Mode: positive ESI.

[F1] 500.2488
very strong (over 50%)	302.1749 [C18H24NO3+] / 282.0971 [C13H16NO6+] / 136.0757 [C8H10NO+] / 120.0444 [C7H6NO+]
strong (15 to 50%)	320.1855 [C18H26NO4+] / 298.1285 [C14H20NO6+] / 259.1288 / 213.1597 / 191.1064 [C12H15O2+] / 185.1172 [C10H17O3+] / 167.1066 [C10H15O2+] / 163.1117 [C11H15O+]
medium (4 to 15%)	284.1642 / 246.1489 [C15H20NO2+]
Call: Likely formula C24H37NO10 ([M+H]+, ion C24H38NO10+). (p = 1.00). It comes off at 2.8 min.

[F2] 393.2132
very strong (over 50%)	393.2130 [precursor] / 235.1076 [C12H15N2O3+]
strong (15 to 50%)	275.1864 [C15H23N4O+] / 263.1025 [C13H15N2O4+] / 258.1600 [C15H20N3O+] / 217.0972 [C12H13N2O2+] / 120.0807 [C8H10N+]
medium (4 to 15%)	376.1861 [C19H26N3O5+] / 247.1287 [C10H19N2O5+] / 201.1231 [C9H17N2O3+] / 200.1392 [C9H18N3O2+] / 199.1231 [C13H15N2+] / 174.1276 [C12H16N+] / 132.1017 [C6H14NO2+]
Call: Likely formula C19H28N4O5 ([M+H]+, ion C19H29N4O5+). (p = 0.98). It comes off at 3.0 min.

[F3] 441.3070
very strong (over 50%)	229.1546 [C11H21N2O3+]
strong (15 to 50%)	213.1596 [C11H21N2O2+] / 185.1648 [C10H21N2O+]
medium (4 to 15%)	230.1581 / 211.1442 [C11H19N2O2+] / 197.1283 [C10H17N2O2+] / 169.1335 [C9H17N2O+] / 120.0807 [C8H10N+] / 116.0706 [C5H10NO2+]
weak (up to 4%)	245.1857 / 183.1493
Call: Likely formula C22H40N4O5 ([M+H]+, ion C22H41N4O5+). (p = 1.00). It comes off at 3.1 min.

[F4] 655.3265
very strong (over 50%)	655.3271 [precursor]
strong (15 to 50%)	555.3112 [C23H44N6NaO8+] / 455.2112 [C18H32N4NaO8+]
medium (4 to 15%)	556.3139 / 423.2214 / 355.1953 / 323.2054
weak (up to 4%)	456.2150 / 255.0950 [C9H16N2NaO5+] / 229.1548 [C11H21N2O3+] / 223.1051 [C9H16N2NaO3+] / 197.1285 / 155.0790 / 106.0627 [C5H9NNa+]
Call: Likely formula C27H48N6O11 ([M+Na]+, ion C27H48N6NaO11+). Likely class: Fatty Acyls. (p = 0.99). It comes off at 3.4 min.

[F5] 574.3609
very strong (over 50%)	215.1391 [C10H19N2O3+]
strong (15 to 50%)	362.2073 [C19H28N3O4+] / 213.1597 [C11H21N2O2+]
medium (4 to 15%)	245.1284 [C14H17N2O2+] / 217.1335 [C13H17N2O+] / 216.1426 / 185.1647 [C10H21N2O+] / 120.0807 [C8H10N+]
Call: Likely formula C30H47N5O6 ([M+H]+, ion C30H48N5O6+). (p = 0.99). It comes off at 3.7 min.

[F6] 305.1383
very strong (over 50%)	305.1382 [precursor] / 287.1277 [C17H19O4+]
strong (15 to 50%)	245.0808 [C14H13O4+]
medium (4 to 15%)	288.1311 / 245.1171 [C15H17O3+]
weak (up to 4%)	261.1120 [C15H17O4+] / 217.0859 [C13H13O3+]
Call: Likely formula C17H20O5 ([M+H]+, ion C17H21O5+). (p = 0.93). It comes off at 3.7 min.

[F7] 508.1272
very strong (over 50%)	466.1166 [C21H24NO9S+] / 449.0895 [C21H21O9S+] / 420.1110 [C20H22NO7S+] / 130.0499 [C5H8NO3+]
strong (15 to 50%)	462.1223 [C22H24NO8S+] / 448.1056 [C21H22NO8S+] / 430.0957 [C21H20NO7S+] / 403.0844 [C20H19O7S+] / 402.1006 [C20H20NO6S+] / 377.0689 [C18H17O7S+] / 361.0738 [C18H17O6S+] / 343.0636 [C18H15O5S+] / 309.0754 [C18H13O5+] / 112.0393 [C5H6NO2+]
Call: Likely formula C23H25NO10S ([M+H]+, ion C23H26NO10S+). (p = 0.98). It comes off at 4.1 min.

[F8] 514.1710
very strong (over 50%)	367.1175 [C21H19O6+] / 229.0858 [C14H13O3+]
medium (4 to 15%)	368.1208 / 349.1067 [C21H17O5+] / 339.1225 [C20H19O5+] / 323.1275 [C20H19O4+] / 321.1118 [C20H17O4+] / 230.0891
weak (up to 4%)	297.1120
Call: Composition C26H28NO10+; not identified further. (p = 0.94). It comes off at 4.2 min.

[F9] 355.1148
very strong (over 50%)	355.1151 [precursor] / 337.1044 [C18H18NaO5+]
strong (15 to 50%)	293.1147 [C17H18NaO3+] / 267.0991 [C15H16NaO3+]
medium (4 to 15%)	338.1081 / 294.1178 / 227.1065 [C15H15O2+]
weak (up to 4%)	319.0937 / 295.0937 [C16H16NaO4+]
Call: Likely formula C18H20O6 ([M+Na]+, ion C18H20NaO6+). (p = 0.95). It comes off at 4.6 min.

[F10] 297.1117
very strong (over 50%)	297.1120 [precursor]
strong (15 to 50%)	229.0859 [C14H13O3+]
medium (4 to 15%)	279.1010 [C18H15O3+] / 201.0910 [C13H13O2+] / 123.0804 [C8H11O+]
weak (up to 4%)	261.1480 / 251.1067 [C17H15O2+] / 232.9264 / 232.0820 / 230.0895 / 159.0805 [C11H11O+] / 141.0909 / 137.0963 / 101.0596 [C5H9O2+]
Call: Composition C18H17O4+; not identified further. (p = 0.99). It comes off at 4.6 min.

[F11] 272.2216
very strong (over 50%)	209.1534 [C13H21O2+] / 191.1428 [C13H19O+] / 167.1067 / 163.1479 [C12H19+]
strong (15 to 50%)	255.1228 / 230.0893 / 227.1065 / 169.0856 / 149.1323 [C11H17+] / 123.1166 [C9H15+] / 123.0803 [C8H11O+] / 111.0439 [C6H7O2+] / 107.0854 [C8H11+] / 101.0596 [C5H9O2+]
Call: Likely formula C15H26O3 ([M+NH4]+, ion C15H30NO3+). (p = 0.96). It comes off at 4.7 min.

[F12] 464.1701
very strong (over 50%)	446.1595 [C26H24NO6+] / 229.0858 [C14H13O3+]
strong (15 to 50%)	447.1628
medium (4 to 15%)	464.1703 [precursor] / 428.1487 [C26H22NO5+] / 271.0962 [C16H15O4+] / 230.0892 / 220.0603 [C11H10NO4+] / 201.0908 [C13H13O2+]
weak (up to 4%)	295.0965
Call: Likely formula C26H25NO7 ([M+H]+, ion C26H26NO7+). (p = 0.91). It comes off at 4.8 min.

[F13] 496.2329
very strong (over 50%)	316.1178 [C17H18NO5+] / 298.1073 [C17H16NO4+]
strong (15 to 50%)	242.0811 [C14H12NO3+] / 216.0654 [C12H10NO3+] / 163.1118 [C11H15O+] / 135.1168 [C10H15+] / 123.0803 [C8H11O+] / 121.1011 [C9H13+]
medium (4 to 15%)	478.2216 [C28H32NO6+] / 370.2015 [C22H28NO4+] / 352.1908 [C22H26NO3+] / 299.1106 / 190.0860 [C11H12NO2+] / 181.1225 [C11H17O2+]
Call: Composition C28H34NO7+; not identified further. (p = 0.98). It comes off at 4.8 min.

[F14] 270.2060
very strong (over 50%)	225.1485 [C13H21O3+]
strong (15 to 50%)	197.1532 [C12H21O2+] / 123.0803 [C8H11O+]
medium (4 to 15%)	270.2066 [precursor] / 257.0556 / 229.0860 / 189.1272 [C13H17O+] / 161.1324 [C12H17+] / 137.0958 [C9H13O+] / 123.1167 [C9H15+] / 115.0754 [C6H11O2+] / 113.0596 [C6H9O2+] / 111.0804 [C7H11O+] / 107.0854 [C8H11+]
Call: Composition C15H28NO3+; not identified further. (p = 0.97). It comes off at 4.8 min.

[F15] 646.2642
very strong (over 50%)	573.1745 [C32H29O10+] / 557.1803 [C32H29O9+] / 517.1855 [C30H29O8+]
strong (15 to 50%)	629.2371 [C36H37O10+] / 628.2543 [C36H38NO9+] / 611.2277 [C36H35O9+] / 587.2274 [C34H35O9+] / 574.2117 / 569.2172 [C34H33O8+] / 559.2324 [C33H35O8+] / 558.1833 / 529.1850 [C31H29O8+] / 331.1173 [C18H19O6+] / 313.1068 [C18H17O5+]
Call: Best ion formula, uncertain: C36H40NO10+. (p = 0.62). It comes off at 5.2 min.

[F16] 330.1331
very strong (over 50%)	313.1067 [C18H17O5+] / 271.0962 [C16H15O4+] / 229.0858 [C14H13O3+]
strong (15 to 50%)	330.1333 [precursor] / 295.0962 [C18H15O4+] / 267.1013 [C17H15O3+] / 253.0857 [C16H13O3+]
medium (4 to 15%)	314.1102 / 312.1225 [C18H18NO4+] / 272.0996 / 270.0756 [C15H12NO4+] / 255.0649 [C15H11O4+] / 243.0650 [C14H11O4+] / 230.0891
Call: Composition C18H20NO5+; not identified further. (p = 1.00). It comes off at 5.3 min.

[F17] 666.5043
very strong (over 50%)	666.5047 [precursor]
strong (15 to 50%)	648.4941 [C37H66N3O6+] / 404.3633 [C25H46N3O+] / 282.2537 [C16H32N3O+]
medium (4 to 15%)	649.4974
weak (up to 4%)	630.4841 [C37H64N3O5+] / 430.3787 / 405.3664 / 386.3525 / 283.2574 / 265.2272 [C16H29N2O+] / 226.2161 / 191.1065
Call: The ion is best explained as C37H68N3O7+. It comes off at 5.4 min.

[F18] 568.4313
very strong (over 50%)	568.4316 [precursor] / 282.2537 [C16H32N3O+]
strong (15 to 50%)	550.4208 [C31H56N3O5+] / 404.3632 [C25H46N3O+]
medium (4 to 15%)	551.4252 / 405.3667 / 283.2572
weak (up to 4%)	386.3527 [C25H44N3+] / 251.2115 / 226.2169 [C14H28NO+]
Call: Best ion formula, uncertain: C31H58N3O6+. (p = 0.51). It comes off at 5.7 min.

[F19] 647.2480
very strong (over 50%)	585.2479 [C35H37O8+] / 557.1803 [C32H29O9+] / 331.1173 [C18H19O6+] / 313.1067 [C18H17O5+] / 253.0856 [C16H13O3+]
strong (15 to 50%)	629.2380 [C36H37O10+] / 611.2272 [C36H35O9+] / 539.1695 / 517.1852 [C30H29O8+] / 301.1432 [C18H21O4+] / 295.0962 [C18H15O4+] / 271.0961 [C16H15O4+] / 267.1013 [C17H15O3+] / 225.0908 [C15H13O2+]
Call: Likely formula C36H38O11 ([M+H]+, ion C36H39O11+). (p = 0.92). It comes off at 5.7 min.

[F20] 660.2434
very strong (over 50%)	643.2169 [C36H35O11+] / 625.2067 [C36H33O10+] / 583.1967 [C34H31O9+] / 565.1858 [C34H29O8+]
strong (15 to 50%)	642.2337 [C36H36NO10+] / 626.2103 / 607.1962 [C36H31O9+] / 601.2072 [C34H33O10+] / 589.1714 [C32H29O11+] / 584.1999 / 581.2173 [C35H33O8+] / 571.1593 [C32H27O10+] / 553.1488 / 513.1542 [C30H25O8+]
Call: Best ion formula, uncertain: C36H38NO11+. (p = 0.81). It comes off at 5.8 min.

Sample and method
Instrument: Q Exactive
This injection: method: C18 reversed phase, positive mode DDA, Q Exactive; run type: pooled QC
Data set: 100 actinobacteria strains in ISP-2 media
